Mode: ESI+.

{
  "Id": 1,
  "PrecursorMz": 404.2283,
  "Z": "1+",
  "ions": {"85.029": [7, "C4H5O2+"], "95.086": [7, "C7H11+"], "105.070": 3, "107.086": 3, "119.086": 4, "121.101": [7, "C9H13+"], "123.081": [13, "C8H11O+"], "123.117": [6, "C9H15+"], "135.081": [9, "C9H11O+"], "135.117": [7, "C10H15+"], "137.096": 3, "147.081": [8, "C10H11O+"], "147.117": [9, "C11H15+"], "149.096": [11, "C10H13O+"], "161.133": [9, "C12H17+"], "165.127": [15, "C11H17O+"], "171.117": [20, "C13H15+"], "175.039": [19, "C10H7O3+"], "179.143": [6, "C12H19O+"], "189.127": [23, "C13H17O+"], "207.065": [100, "C11H11O4+"], "207.138": [82, "C13H19O2+"], "225.076": 32, "225.149": [6, "C13H21O3+"]}
}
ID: C19H34NO8+; most likely C19H30O8 as [M+NH4]+. No structure assigned. (p = 0.94). RT = 2.9 min CE 30.

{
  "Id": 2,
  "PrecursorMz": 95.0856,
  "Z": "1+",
  "ions": {"55.055": [23, "C4H7+ (C3H4 lost)"], "65.039": [3, "C5H5+ (C2H6 lost)"], "67.054": [75, "C5H7+ (C2H4 lost)"], "68.050": 2, "93.070": 14, "95.086": [100, "precursor"]}
}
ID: The ion is C7H11+. (p = 1.00). RT = 3.0 min CE 30.

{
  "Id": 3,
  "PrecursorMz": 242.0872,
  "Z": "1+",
  "ions": {"57.034": [6, "C3H5O+"], "73.028": 3, "89.023": [6, "C3H5O3+"], "101.024": [7, "C4H5O3+"], "115.039": [21, "C5H7O3+"], "129.018": [27, "C5H5O4+"], "133.050": [6, "C5H9O4+"], "143.034": [21, "C6H7O4+ (CH9NO4 lost)"], "157.013": [19, "C6H5O5+ (CH11NO3 lost)"], "161.045": [35, "C6H9O5+ (CH7NO3 lost)"], "171.029": [7, "C7H7O5+ (H9NO3 lost)"], "189.039": [100, "C7H9O6+ (2 H2O + NH3 lost)"], "207.049": [6, "C7H11O7+ (H2O + NH3 lost)"], "224.076": 3}
}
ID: C7H16NO8+; most likely C7H12O8 as [M+NH4]+. No structure assigned. (p = 1.00). RT = 3.0 min CE 30.
Structure candidates for C7H12O8 [M+NH4]+, most likely first: 7% 2,3,5-trihydroxy-4-methoxyhexanedioic acid, COC(C(O)C(=O)O)C(O)C(O)C(=O)O; 4% 3,4,5,6-tetrahydroxy-4-methoxyoxane-2-carboxylic acid, COC1(O)C(O)C(O)OC(C(=O)O)C1O; 4% 3,4,5,6-tetrahydroxy-3-methoxyoxane-2-carboxylic acid, COC1(O)C(C(=O)O)OC(O)C(O)C1O; 3% 2,3,4-trihydroxy-5-methoxyhexanedioic acid, COC(C(=O)O)C(O)C(O)C(O)C(=O)O (in silico); 82% not listed

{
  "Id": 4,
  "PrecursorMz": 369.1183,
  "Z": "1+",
  "ions": {"69.034": [6, "C4H5O+"], "97.029": 3, "119.049": 3, "127.039": [6, "C6H7O3+"], "147.044": [6, "C9H7O2+"], "175.039": [28, "C10H7O3+"], "189.128": 3, "207.065": [100, "C11H11O4+"], "207.138": [4, "C13H19O2+"], "351.108": 3, "369.117": [5, "precursor"]}
}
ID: The ion is C17H21O9+. (p = 1.00). RT = 3.0 min CE 30.

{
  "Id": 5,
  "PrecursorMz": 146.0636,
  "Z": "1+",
  "ions": {"55.055": [55, "C4H7+ (C2H5NOS lost)"], "56.050": [4, "C3H6N+ (C3H6OS lost)"], "58.995": [4, "C2H3S+ (C4H9NO lost)"], "60.081": [15, "C3H10N+ (C3H2OS lost)"], "61.011": [59, "C2H5S+ (C4H7NO lost)"], "65.006": [18, "CH5OS+ (C5H7N lost)"], "69.070": [15, "C5H9+ (CH3NOS lost)"], "70.065": [7, "C4H8N+ (C2H4OS lost)"], "75.026": [9, "C3H7S+ (C3H5NO lost)"], "81.034": [15, "C5H5O+ (CH7NS lost)"], "82.065": [57, "C5H8N+ (CH4OS lost)"], "86.060": [18, "C4H8NO+ (C2H4S lost)"], "87.026": [49, "C4H7S+ (C2H5NO lost)"], "98.060": [35, "C5H8NO+ (CH4S lost)"], "100.075": [7, "C5H10NO+ (CH2S lost)"], "101.042": [50, "C5H9S+ (CH3NO lost)"], "102.055": 5, "111.045": 4, "118.060": 4, "121.966": 8, "122.970": 7, "128.071": 4, "129.037": [9, "C6H9OS+ (NH3 lost)"], "146.063": [100, "precursor"]}
}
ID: The ion is C6H12NOS+. (p = 1.00). RT = 3.0 min CE 30.

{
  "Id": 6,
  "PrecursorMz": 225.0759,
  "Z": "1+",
  "ions": {"91.054": [4, "C7H7+ benzyl/tropylium"], "95.086": 3, "119.049": [17, "C8H7O+"], "147.044": [23, "C9H7O2+ coumaroyl acylium"], "175.039": [71, "C10H7O3+ (CH6O2 lost)"], "192.042": [12, "C10H8O4+•"], "207.065": [100, "C11H11O4+ (H2O lost)"]}
}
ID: Level 2: Sinapic acid | C11H12O5 | [M+H]+ | COc1cc(C=CC(=O)O)cc(OC)c1O. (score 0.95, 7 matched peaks) Co-elutes with scan 1, which gives this ion as a fragment: possibly formed in the source. RT = 3.0 min CE 30.

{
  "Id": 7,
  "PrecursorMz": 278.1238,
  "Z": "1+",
  "ions": {"81.034": [100, "C5H5O+"]}
}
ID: C11H20NO7+; most likely C11H16O7 as [M+NH4]+. No structure assigned. (p = 0.91). RT = 3.0 min CE 30.
Structure candidates for C11H16O7 [M+NH4]+, most likely first: 19% 2-(furan-2-ylmethoxy)-6-(hydroxymethyl)oxane-3,4,5-triol, OCC1OC(OCc2ccco2)C(O)C(O)C1O (in silico); 6% beta-Furfuryl-beta-glucoside, OCC1OC(OCc2ccoc2)C(O)C(O)C1O; 75% not listed

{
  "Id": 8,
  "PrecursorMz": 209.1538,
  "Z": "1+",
  "ions": {"55.055": [45, "C4H7+"], "81.070": [12, "C6H9+"], "83.049": [80, "C5H7O+"], "83.086": [38, "C6H11+"], "85.065": [7, "C5H9O+"], "93.070": [13, "C7H9+"], "95.049": [19, "C6H7O+"], "95.086": [18, "C7H11+"], "96.089": 9, "97.065": [19, "C6H9O+"], "97.101": [7, "C7H13+"], "99.044": [8, "C5H7O2+"], "107.086": [28, "C8H11+"], "109.065": [52, "C7H9O+"], "109.101": [34, "C8H13+"], "111.081": [11, "C7H11O+ (C6H10O lost)"], "119.049": 7, "121.065": [9, "C8H9O+ (C5H12O lost)"], "121.101": [23, "C9H13+ (C4H8O2 lost)"], "123.080": [9, "C8H11O+ (C5H10O lost)"], "123.117": [12, "C9H15+ (C4H6O2 lost)"], "124.084": 7, "125.096": [22, "C8H13O+ (C5H8O lost)"], "131.086": [17, "C10H11+ (C3H10O2 lost)"], "133.101": [43, "C10H13+ (C3H8O2 lost)"], "135.080": [11, "C9H11O+ (C4H10O lost)"], "145.101": [9, "C11H13+ (C2H8O2 lost)"], "149.096": [12, "C10H13O+ (C3H8O lost)"], "149.133": [20, "C11H17+ (C2H4O2 lost)"], "151.112": [65, "C10H15O+ (C3H6O lost)"], "153.091": [26, "C9H13O2+ (C4H8 lost)"], "167.143": [100, "C11H19O+ (C2H2O lost)"], "173.133": [24, "C13H17+ (2 H2O lost)"], "177.044": 19, "191.144": 25, "209.154": [90, "precursor"]}
}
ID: The ion is C13H21O2+. (p = 1.00). RT = 3.0 min CE 30.

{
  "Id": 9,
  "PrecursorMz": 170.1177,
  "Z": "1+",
  "ions": {"55.018": [6, "C3H3O+"], "55.055": [32, "C4H7+"], "57.070": [9, "C4H9+"], "58.066": [5, "C3H8N+"], "67.054": [21, "C5H7+"], "69.034": [8, "C4H5O+"], "69.070": [6, "C5H9+"], "79.054": [30, "C6H7+ (C3H9NO2 lost)"], "81.070": [11, "C6H9+ (C3H7NO2 lost)"], "83.049": [4, "C5H7O+ (C4H9NO lost)"], "83.086": [67, "C6H11+ (C3H5NO2 lost)"], "86.060": [14, "C4H8NO+ (C5H8O lost)"], "93.070": [16, "C7H9+ (C2H7NO2 lost)"], "97.101": [100, "C7H13+ (C2H3NO2 lost)"], "100.076": [7, "C5H10NO+ (C4H6O lost)"], "100.112": [12, "C6H14N+ (C3H2O2 lost)"], "107.086": [89, "C8H11+ (CH5NO2 lost)"], "109.101": [11, "C8H13+ (CH3NO2 lost)"], "110.024": 11, "111.081": [5, "C7H11O+ (C2H5NO lost)"], "117.070": 4, "124.076": [8, "C7H10NO+ (C2H6O lost)"], "124.112": [40, "C8H14N+ (CH2O2 lost)"], "125.096": [100, "C8H13O+ (CH3NO lost)"], "134.060": 4, "135.081": [46, "C9H11O+ (H2O + NH3 lost)"], "142.123": [43, "C8H16NO+ (CO lost)"], "152.071": 49, "152.107": [9, "C9H14NO+ (H2O lost)"], "153.091": [24, "C9H13O2+ (NH3 lost)"], "170.118": [87, "precursor"]}
}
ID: The ion is C9H16NO2+. (p = 1.00). RT = 3.0 min CE 30.

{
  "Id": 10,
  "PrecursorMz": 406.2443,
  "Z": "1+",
  "ions": {"81.070": [5, "C6H9+"], "83.049": [8, "C5H7O+"], "83.086": [6, "C6H11+"], "85.028": [13, "C4H5O2+"], "95.086": [6, "C7H11+"], "97.065": [6, "C6H9O+"], "105.070": [7, "C8H9+"], "107.086": [11, "C8H11+"], "109.065": [12, "C7H9O+"], "109.101": [14, "C8H13+"], "119.086": [9, "C9H11+"], "121.101": [16, "C9H13+"], "133.101": [30, "C10H13+"], "135.117": [5, "C10H15+"], "145.050": [6, "C6H9O4+"], "147.117": [15, "C11H15+"], "149.133": [12, "C11H17+"], "151.112": [17, "C10H15O+"], "153.091": [13, "C9H13O2+"], "163.112": [12, "C11H15O+"], "163.148": [6, "C12H19+"], "165.128": [5, "C11H17O+"], "167.143": [19, "C11H19O+"], "173.133": [27, "C13H17+"], "175.148": [49, "C13H19+"], "181.122": [6, "C11H17O2+"], "191.107": [23, "C12H15O2+"], "191.143": [39, "C13H19O+"], "193.159": [13, "C13H21O+"], "207.065": [6, "C11H11O4+"], "209.069": 6, "209.121": 10, "209.154": [100, "C13H21O2+"], "227.128": [18, "C12H19O4+"], "227.164": [13, "C13H23O3+"], "388.232": 5}
}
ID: C19H36NO8+; most likely C19H32O8 as [M+NH4]+. No structure assigned. Class: Prenol lipids. (p = 0.97). RT = 3.0 min CE 30.

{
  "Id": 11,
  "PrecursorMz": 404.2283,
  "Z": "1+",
  "ions": {"85.028": [8, "C4H5O2+"], "121.101": [8, "C9H13+"], "123.080": [12, "C8H11O+"], "123.117": [6, "C9H15+"], "135.080": 4, "135.116": 3, "137.096": [4, "C9H13O+"], "147.044": 3, "147.117": [7, "C11H15+"], "149.096": [7, "C10H13O+"], "161.133": [7, "C12H17+"], "165.127": [28, "C11H17O+"], "171.117": [7, "C13H15+"], "175.039": [21, "C10H7O3+"], "179.143": [12, "C12H19O+"], "189.127": [16, "C13H17O+"], "207.065": [100, "C11H11O4+"], "207.138": [48, "C13H19O2+"], "225.076": 37, "225.149": [5, "C13H21O3+"]}
}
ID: C19H34NO8+; most likely C19H30O8 as [M+NH4]+. No structure assigned. (p = 0.94). RT = 3.0 min CE 30.

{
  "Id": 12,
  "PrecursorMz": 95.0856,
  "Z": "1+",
  "ions": {"55.055": [23, "C4H7+ (C3H4 lost)"], "65.039": [4, "C5H5+ (C2H6 lost)"], "67.054": [74, "C5H7+ (C2H4 lost)"], "68.050": 3, "80.037": 2, "91.054": 2, "93.070": 13, "95.086": [100, "precursor"]}
}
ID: The ion is C7H11+. May be an in-source fragment. (p = 1.00). RT = 3.0 min CE 30.

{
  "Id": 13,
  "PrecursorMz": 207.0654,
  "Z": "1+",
  "ions": {"67.054": [8, "C5H7+"], "85.065": 10, "91.054": [18, "C7H7+"], "93.070": 3, "95.086": 65, "105.070": [5, "C8H9+"], "107.086": [11, "C8H11+ (C3O4 lost)"], "113.060": 7, "119.049": [57, "C8H7O+ (C3H4O3 lost)"], "119.086": [12, "C9H11+ (C2O4 lost)"], "121.101": 11, "123.081": [50, "C8H11O+ (C3O3 lost)"], "123.117": 4, "135.117": 7, "137.096": 4, "147.044": [55, "C9H7O2+ (C2H4O2 lost)"], "147.080": 3, "147.117": 12, "149.096": 36, "151.148": 4, "157.040": 6, "161.133": 19, "162.055": 3, "165.128": 11, "171.117": 3, "175.039": [100, "C10H7O3+ (CH4O lost)"], "179.071": [6, "C10H11O3+ (CO lost)"], "179.143": 3, "189.128": 21, "192.042": [20, "C10H8O4+•"], "207.065": [62, "precursor"]}
}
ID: The ion is C11H11O4+. Class: Cinnamic acids and derivatives. May be an in-source fragment. (p = 1.00). RT = 3.0 min CE 30.

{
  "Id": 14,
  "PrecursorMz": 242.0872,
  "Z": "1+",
  "ions": {"57.034": [7, "C3H5O+"], "85.029": 4, "87.044": 3, "89.023": [4, "C3H5O3+"], "101.023": [9, "C4H5O3+"], "115.039": [24, "C5H7O3+"], "129.018": [32, "C5H5O4+"], "133.049": [7, "C5H9O4+"], "138.100": 3, "143.034": [21, "C6H7O4+ (CH9NO4 lost)"], "157.013": [23, "C6H5O5+ (CH11NO3 lost)"], "161.045": [40, "C6H9O5+ (CH7NO3 lost)"], "166.095": 6, "167.070": 4, "168.074": 5, "171.029": [7, "C7H7O5+ (H9NO3 lost)"], "189.040": [100, "C7H9O6+ (2 H2O + NH3 lost)"], "207.049": 6, "214.148": 4, "224.077": 4}
}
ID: C7H16NO8+; most likely C7H12O8 as [M+NH4]+. No structure assigned. (p = 1.00). RT = 3.0 min CE 30.
Structure candidates for C7H12O8 [M+NH4]+, most likely first: 7% 2,3,5-trihydroxy-4-methoxyhexanedioic acid, COC(C(O)C(=O)O)C(O)C(O)C(=O)O; 4% 3,4,5,6-tetrahydroxy-4-methoxyoxane-2-carboxylic acid, COC1(O)C(O)C(O)OC(C(=O)O)C1O; 4% 3,4,5,6-tetrahydroxy-3-methoxyoxane-2-carboxylic acid, COC1(O)C(C(=O)O)OC(O)C(O)C1O; 3% 2,3,4-trihydroxy-5-methoxyhexanedioic acid, COC(C(=O)O)C(O)C(O)C(O)C(=O)O (in silico); 82% not listed

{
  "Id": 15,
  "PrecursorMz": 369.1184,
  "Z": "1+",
  "ions": {"69.034": [8, "C4H5O+"], "119.049": 4, "127.039": [6, "C6H7O3+"], "147.044": [6, "C9H7O2+"], "175.039": [31, "C10H7O3+"], "207.065": [100, "C11H11O4+"], "351.108": 3, "369.118": [3, "precursor"]}
}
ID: The ion is C17H21O9+. (p = 1.00). RT = 3.0 min CE 30.

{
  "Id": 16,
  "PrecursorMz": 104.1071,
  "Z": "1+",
  "ions": {"58.065": [2, "C3H8N+ dimethyliminium"], "59.073": 1, "60.081": [28, "C3H10N+ protonated trimethylamine"], "104.107": [100, "precursor"]}
}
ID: Choline, C[N+](C)(C)CCO; C5H14NO, [M]+. No standard was run. (p = 0.93). RT = 3.0 min CE 30.
Structure candidates for C5H14NO [M]+, most likely first: 93% Choline, C[N+](C)(C)CCO; 7% not listed

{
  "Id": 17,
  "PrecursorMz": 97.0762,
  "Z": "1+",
  "ions": {"56.050": [9, "C3H6N+ (C2H3N lost)"], "69.034": 1, "69.045": [1, "C3H5N2+ (C2H4 lost)"], "70.065": [1, "C4H8N+ (HCN lost)"], "82.053": 1, "97.076": [100, "precursor"]}
}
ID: The ion is C5H9N2+. Class: Azoles. (p = 1.00). RT = 3.0 min CE 30.

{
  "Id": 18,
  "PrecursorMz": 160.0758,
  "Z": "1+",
  "ions": {"95.049": [9, "C6H7O+ (C4H3N lost)"], "96.081": 4, "105.045": 4, "117.057": [39, "C8H7N+•"], "128.050": [28, "C9H6N+ (CH4O lost)"], "129.057": 9, "142.996": 7, "145.052": [100, "C9H7NO+•"], "146.060": [9, "C9H8NO+ (CH2 lost)"], "160.076": [92, "precursor"]}
}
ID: The ion is C10H10NO+. May be an in-source fragment. (p = 0.99). RT = 3.0 min CE 30.

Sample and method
Source: Arabidopsis thaliana
Mass spectrometer: Thermo Q Exactive HF hybrid Orbitrap
Method: HILIC amide, positive mode
Material: plant tissue
Project: Arabidopsis Nit1 knockout metabolomics
Repository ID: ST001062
